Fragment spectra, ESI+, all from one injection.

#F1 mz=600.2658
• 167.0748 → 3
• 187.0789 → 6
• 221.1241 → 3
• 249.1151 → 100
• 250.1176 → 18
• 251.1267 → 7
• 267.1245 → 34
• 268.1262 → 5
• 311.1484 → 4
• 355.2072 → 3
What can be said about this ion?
Level 3: C28H38O13 | [M+NH4]+ | Lyoniresinol 9'-glucoside or isomer | COc1cc(C2c3c(cc(OC)c(O)c3OC)CC(CO)C2COC2OC(CO)C(O)C(O)C2O)cc(OC)c1O Alternative with the same formula: COc1cc(C2c3c(cc(OC)c(O)c3OC)CC(COC3OC(CO)C(O)C(O)C3O)C2CO)cc(OC)c1O. RT = 161 s.
Annotated peaks: 267.1245: C14H19O5+; 249.1151: C14H17O4+; 187.0789: C12H11O2+

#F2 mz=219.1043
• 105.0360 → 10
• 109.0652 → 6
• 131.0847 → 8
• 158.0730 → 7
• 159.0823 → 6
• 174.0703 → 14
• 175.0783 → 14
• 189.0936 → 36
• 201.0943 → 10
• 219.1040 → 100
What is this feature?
Tentative composition C13H15O3+. RT = 165 s.
Annotated peaks: 219.1040: C13H15O3+ (precursor); 201.0943: C13H13O2+ (H2O lost); 189.0936: C12H13O2+ (CH2O lost); 175.0783: C11H11O2+ (C2H4O lost); 159.0823: C11H11O+ (C2H4O2 lost); 109.0652: C7H9O+ (C6H6O2 lost); 105.0360: C7H5O+ (C6H10O2 lost)

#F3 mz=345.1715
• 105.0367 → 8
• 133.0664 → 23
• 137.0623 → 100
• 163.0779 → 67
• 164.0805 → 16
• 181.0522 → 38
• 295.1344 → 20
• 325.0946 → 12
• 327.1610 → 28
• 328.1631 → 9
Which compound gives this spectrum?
The ion is C20H25O5+. Likely class: Dibenzylbutane lignans. RT = 176 s.
Annotated peaks: 327.1610: C20H23O4+ (H2O lost); 295.1344: C19H19O3+ (CH6O2 lost); 181.0522: C9H9O4+ (C11H16O lost); 163.0779: C10H11O2+ (C10H14O3 lost); 137.0623: C8H9O2+; 133.0664: C9H9O+

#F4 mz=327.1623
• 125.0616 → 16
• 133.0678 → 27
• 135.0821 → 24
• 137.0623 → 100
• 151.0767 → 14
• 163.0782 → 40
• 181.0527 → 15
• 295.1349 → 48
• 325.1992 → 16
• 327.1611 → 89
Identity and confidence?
The ion is C20H23O4+. RT = 178 s.
Annotated peaks: 327.1611: C20H23O4+ (precursor); 295.1349: C19H19O3+ (CH4O lost); 181.0527: C9H9O4+ (C11H14 lost); 163.0782: C10H11O2+ (C10H12O2 lost); 151.0767: C9H11O2+ (C11H12O2 lost); 137.0623: C8H9O2+ (C12H14O2 lost); 135.0821: C9H11O+ (C11H12O3 lost); 125.0616: C7H9O2+
Chance of each structure for C20H26O6 [M+H-2H2O]+: Secoisolariciresinol, COc1cc(CC(CO)C(CO)Cc2ccc(O)c(OC)c2)ccc1O: 0.30; something else: 0.70

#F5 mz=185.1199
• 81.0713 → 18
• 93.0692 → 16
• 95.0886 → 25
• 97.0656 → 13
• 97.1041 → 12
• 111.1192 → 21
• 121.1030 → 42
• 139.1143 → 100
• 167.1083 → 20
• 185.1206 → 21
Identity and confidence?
The ion is C10H17O3+. RT = 210 s.
Annotated peaks: 185.1206: C10H17O3+ (precursor); 167.1083: C10H15O2+ (H2O lost); 139.1143: C9H15O+ (CH2O2 lost); 121.1030: C9H13+ (CH2O2 + H2O lost); 111.1192: C8H15+ (C2H2O3 lost); 97.0656: C6H9O+ (C4H8O2 lost); 93.0692: C7H9+ (C3H8O3 lost); 81.0713: C6H9+ (C4H8O3 lost)

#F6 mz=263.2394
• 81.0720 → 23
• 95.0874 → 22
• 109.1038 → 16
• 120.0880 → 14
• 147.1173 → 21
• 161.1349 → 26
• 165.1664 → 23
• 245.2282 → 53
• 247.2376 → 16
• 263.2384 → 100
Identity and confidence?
The ion is C18H31O+. RT = 370 s.
Annotated peaks: 263.2384: C18H31O+ (precursor); 245.2282: C18H29+ (H2O lost); 165.1664: C12H21+ (C6H10O lost); 161.1349: C12H17+ (C6H14O lost); 147.1173: C11H15+ (C7H16O lost); 109.1038: C8H13+ (C10H18O lost); 95.0874: C7H11+ (C11H20O lost); 81.0720: C6H9+ (C12H22O lost)

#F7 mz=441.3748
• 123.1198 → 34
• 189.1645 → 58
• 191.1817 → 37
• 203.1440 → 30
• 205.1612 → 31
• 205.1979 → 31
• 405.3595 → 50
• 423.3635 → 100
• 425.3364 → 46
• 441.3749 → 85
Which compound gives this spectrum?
The ion is C30H49O2+. RT = 456 s.
Annotated peaks: 441.3749: C30H49O2+ (precursor); 423.3635: C30H47O+ (H2O lost); 205.1979: C15H25+; 205.1612: C14H21O+; 203.1440: C14H19O+; 191.1817: C14H23+; 189.1645: C14H21+

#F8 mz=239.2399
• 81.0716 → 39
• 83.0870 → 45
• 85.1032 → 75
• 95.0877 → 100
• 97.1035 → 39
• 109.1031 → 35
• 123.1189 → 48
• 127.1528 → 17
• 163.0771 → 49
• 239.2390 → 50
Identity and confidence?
The ion is C16H31O+. RT = 460 s.
Annotated peaks: 239.2390: C16H31O+ (precursor); 123.1189: C9H15+ (C7H16O lost); 109.1031: C8H13+ (C8H18O lost); 97.1035: C7H13+ (C9H18O lost); 95.0877: C7H11+ (C9H20O lost); 85.1032: C6H13+ (C10H18O lost); 83.0870: C6H11+ (C10H20O lost); 81.0716: C6H9+ (C10H22O lost)

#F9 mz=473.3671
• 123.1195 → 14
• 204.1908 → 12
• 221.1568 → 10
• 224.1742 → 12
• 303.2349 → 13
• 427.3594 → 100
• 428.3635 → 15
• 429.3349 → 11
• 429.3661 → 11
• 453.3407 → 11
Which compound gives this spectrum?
The ion is C30H49O4+. RT = 481 s.
Annotated peaks: 427.3594: C29H47O2+ (CH2O2 lost); 303.2349: C20H31O2+ (C10H18O2 lost); 221.1568: C14H21O2+; 123.1195: C9H15+

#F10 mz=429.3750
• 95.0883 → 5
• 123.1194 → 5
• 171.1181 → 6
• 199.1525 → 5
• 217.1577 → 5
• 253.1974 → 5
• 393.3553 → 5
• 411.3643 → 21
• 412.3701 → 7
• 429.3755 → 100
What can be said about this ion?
The ion is C29H49O2+. RT = 517 s.
Annotated peaks: 429.3755: C29H49O2+ (precursor); 411.3643: C29H47O+ (H2O lost); 393.3553: C29H45+ (2 H2O lost); 171.1181: C13H15+; 123.1194: C9H15+

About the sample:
Organism: Homo sapiens
Acquired on: maXis
Preparation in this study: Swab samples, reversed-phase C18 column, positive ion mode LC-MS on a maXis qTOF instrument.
This injection: material: skin swab, navel; method: C18 column, positive mode, maXis
Dataset: Surferbiome Morocco
Accession: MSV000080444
